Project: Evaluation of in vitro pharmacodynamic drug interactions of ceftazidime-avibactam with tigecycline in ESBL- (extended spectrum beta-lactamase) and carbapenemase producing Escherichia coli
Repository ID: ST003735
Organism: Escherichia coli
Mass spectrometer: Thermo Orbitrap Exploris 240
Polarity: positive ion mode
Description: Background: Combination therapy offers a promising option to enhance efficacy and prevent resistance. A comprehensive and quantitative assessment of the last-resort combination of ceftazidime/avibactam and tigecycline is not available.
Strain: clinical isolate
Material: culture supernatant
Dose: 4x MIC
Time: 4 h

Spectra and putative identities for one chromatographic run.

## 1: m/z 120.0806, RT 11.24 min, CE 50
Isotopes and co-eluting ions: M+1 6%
42.034 [15]; 56.049 [130] = C3H6N+; 74.060 [120]; 77.039 [28] = C6H5+; 84.045 [12]; 91.054 [48] = C7H7+; 93.070 [108] = C7H9+; 102.055 [32]; 103.054 [500] = C8H7+; 105.045 [11]; 120.081 [999] = precursor
Ion formula C8H10N+; adduct and structure open. Possibly formed in the source. Confidence 1.00.

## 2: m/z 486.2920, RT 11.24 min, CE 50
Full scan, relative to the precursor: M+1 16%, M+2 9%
70.065 [999] = C4H8N+; 71.069 [56]; 84.044 [70] = C4H6NO+; 84.081 [279] = C5H10N+; 86.096 [247] = C5H12N+; 110.072 [84] = C5H8N3+; 129.102 [204] = C6H13N2O+; 147.112 [67] = C6H15N2O2+; 181.097 [80] = C9H13N2O2+; 209.090 [53]; 229.156 [57]; 277.159 [47]; 332.975 [46]; 405.807 [50]; 480.875 [54]
Likely formula C22H39N5O7 ([M+H]+, ion C22H40N5O7+). Confidence 0.97.

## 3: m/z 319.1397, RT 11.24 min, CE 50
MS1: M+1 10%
56.986 [29]; 83.060 [125] = C4H7N2+; 84.081 [60] = C5H10N+; 93.045 [72] = C5H5N2+; 110.071 [999] = C5H8N3+; 221.282 [28]; 229.117 [81]; 238.983 [30]
Likely formula C15H18N4O4 ([M+H]+, ion C15H19N4O4+). Confidence 0.97.
Chance of each structure for C15H18N4O4 [M+H]+: histidyltyrosine, NC(Cc1cnc[nH]1)C(=O)NC(Cc1ccc(O)cc1)C(=O)O 0.46; YH dipeptide, NC(Cc1ccc(O)cc1)C(=O)NC(Cc1cnc[nH]1)C(=O)O 0.06; other 0.48

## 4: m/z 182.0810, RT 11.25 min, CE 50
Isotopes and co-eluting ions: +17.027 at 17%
91.054 [605] = C7H7+ benzyl/tropylium; 95.049 [301] = C6H7O+; 118.087 [170]; 119.049 [549] = C8H7O+; 123.044 [624] = C7H7O2+; 136.075 [999] = C8H10NO+ tyrosine immonium; 147.045 [278] = C9H7O2+
Tyrosine, C9H11NO3, [M+H]+, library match (level 2). SMILES NC(Cc1ccc(O)cc1)C(=O)O

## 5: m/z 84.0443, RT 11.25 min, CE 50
41.039 [113] = C3H5+; 56.049 [625] = C3H6N+; 67.054 [33]; 84.044 [999] = precursor
Ion formula C4H6NO+; adduct and structure open. Possibly formed in the source. Confidence 1.00.
